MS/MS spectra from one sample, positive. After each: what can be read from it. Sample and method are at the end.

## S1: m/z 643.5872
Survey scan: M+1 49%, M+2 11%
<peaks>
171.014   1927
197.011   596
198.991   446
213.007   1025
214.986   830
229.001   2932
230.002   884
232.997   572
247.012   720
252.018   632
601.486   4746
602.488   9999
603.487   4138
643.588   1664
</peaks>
No confident match or formula. Observed at 30.7 min. Collision energy 25.

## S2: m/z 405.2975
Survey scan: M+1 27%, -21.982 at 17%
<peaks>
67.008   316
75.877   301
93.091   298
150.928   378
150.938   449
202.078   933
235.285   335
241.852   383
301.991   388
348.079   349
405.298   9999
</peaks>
No annotation. Observed at 29.4 min. Collision energy 25.

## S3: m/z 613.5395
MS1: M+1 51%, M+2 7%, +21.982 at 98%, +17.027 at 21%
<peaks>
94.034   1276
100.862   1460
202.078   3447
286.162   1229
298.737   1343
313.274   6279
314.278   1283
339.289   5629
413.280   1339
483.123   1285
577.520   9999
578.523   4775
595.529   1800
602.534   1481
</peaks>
Composition C37H73O6+; not identified further. Estimated probability 0.95. Observed at 30.9 min. Collision energy 25.
Peaks: 313.274 = C19H37O3+; 339.289 = C21H39O3+; 577.520 = C37H69O4+; 595.529 = C37H71O5+

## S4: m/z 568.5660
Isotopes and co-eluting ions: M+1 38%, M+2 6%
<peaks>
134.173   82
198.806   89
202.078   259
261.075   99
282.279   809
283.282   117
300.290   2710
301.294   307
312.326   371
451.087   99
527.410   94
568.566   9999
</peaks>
Composition C36H74NO3+; not identified further. Estimated probability 0.92. Observed at 29.7 min. Collision energy 25.
Peaks: 282.279 = C18H36NO+; 300.290 = C18H38NO2+; 312.326 = C20H42NO+; 568.566 = C36H74NO3+ (precursor)

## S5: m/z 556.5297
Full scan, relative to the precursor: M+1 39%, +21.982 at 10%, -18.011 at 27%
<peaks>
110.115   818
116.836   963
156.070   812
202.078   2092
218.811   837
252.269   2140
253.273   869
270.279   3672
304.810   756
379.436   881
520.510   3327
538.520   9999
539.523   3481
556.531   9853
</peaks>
Likely formula C34H69NO4 ([M+H]+, ion C34H70NO4+). Estimated probability 0.93. Observed at 30.7 min. Collision energy 25.
Peaks: 252.269 = C17H34N+; 270.279 = C17H36NO+; 520.510 = C34H66NO2+; 538.520 = C34H68NO3+; 556.531 = C34H70NO4+ (precursor)

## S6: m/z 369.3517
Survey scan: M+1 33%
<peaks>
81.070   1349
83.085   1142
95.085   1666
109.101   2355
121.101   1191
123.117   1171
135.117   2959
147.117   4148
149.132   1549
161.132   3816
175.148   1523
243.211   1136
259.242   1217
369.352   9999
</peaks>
Composition C27H45+; not identified further. Class: Steroids and steroid derivatives. Estimated probability 1.00. Observed at 30.6 min. Collision energy 25.
Peaks: 81.070 = C6H9+; 83.085 = C6H11+; 95.085 = C7H11+; 109.101 = C8H13+; 121.101 = C9H13+; 123.117 = C9H15+; 135.117 = C10H15+; 147.117 = C11H15+; 149.132 = C11H17+; 161.132 = C12H17+; 175.148 = C13H19+; 243.211 = C18H27+; 259.242 = C19H31+; 369.352 = C27H45+ (precursor)

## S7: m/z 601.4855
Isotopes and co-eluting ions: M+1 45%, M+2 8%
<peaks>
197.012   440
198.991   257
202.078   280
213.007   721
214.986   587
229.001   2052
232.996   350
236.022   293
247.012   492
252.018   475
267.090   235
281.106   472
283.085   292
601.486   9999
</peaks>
No confident match or formula. Observed at 29.4 min. Collision energy 25.

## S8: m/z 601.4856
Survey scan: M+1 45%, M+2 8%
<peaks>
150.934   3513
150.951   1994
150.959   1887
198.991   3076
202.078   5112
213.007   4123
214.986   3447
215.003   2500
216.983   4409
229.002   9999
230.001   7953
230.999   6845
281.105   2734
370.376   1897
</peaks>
No annotation. Observed at 30.7 min. Collision energy 25.

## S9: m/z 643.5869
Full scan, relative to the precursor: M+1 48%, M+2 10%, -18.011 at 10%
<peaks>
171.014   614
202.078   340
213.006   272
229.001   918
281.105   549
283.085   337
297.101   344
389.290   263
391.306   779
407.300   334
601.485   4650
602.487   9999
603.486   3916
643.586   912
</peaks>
No confident match or formula. Observed at 30.8 min. Collision energy 25.

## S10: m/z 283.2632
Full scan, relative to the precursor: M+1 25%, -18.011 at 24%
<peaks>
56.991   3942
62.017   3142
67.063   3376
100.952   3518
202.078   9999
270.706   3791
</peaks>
Unknown. Observed at 30.9 min. Collision energy 25.

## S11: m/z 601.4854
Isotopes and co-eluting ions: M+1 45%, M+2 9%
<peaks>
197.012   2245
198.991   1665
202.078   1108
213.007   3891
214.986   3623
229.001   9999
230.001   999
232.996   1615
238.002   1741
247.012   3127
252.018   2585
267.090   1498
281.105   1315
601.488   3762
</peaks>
Unknown. Observed at 29.9 min. Collision energy 25.

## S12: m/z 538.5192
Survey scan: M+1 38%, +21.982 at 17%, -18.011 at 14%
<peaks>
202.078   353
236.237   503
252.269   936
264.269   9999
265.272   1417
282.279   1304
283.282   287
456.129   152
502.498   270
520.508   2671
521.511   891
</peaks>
Lipid: Cer 18:1;O2/16:0 (C34H67NO3, [M+H]+). Observed at 29.2 min. Collision energy 25.
Peaks: 236.237 = C16H30N+; 252.269 = C17H34N+; 264.269 = C18H34N+; 282.279 = C18H36NO+; 520.508 = C34H66NO2+

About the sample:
Species: Homo sapiens
Instrument: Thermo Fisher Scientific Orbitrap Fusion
Extract: methanol
Material: infant stool
Clinical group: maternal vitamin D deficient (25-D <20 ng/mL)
Sample: vitamin d status: Low; chromatography: Reversed phase; Phenomenex Luna C18 (100 mm x 1 mm, 3-micron, 100 angstrom Pore); sample source: Infant Stool MS Ionization
Study: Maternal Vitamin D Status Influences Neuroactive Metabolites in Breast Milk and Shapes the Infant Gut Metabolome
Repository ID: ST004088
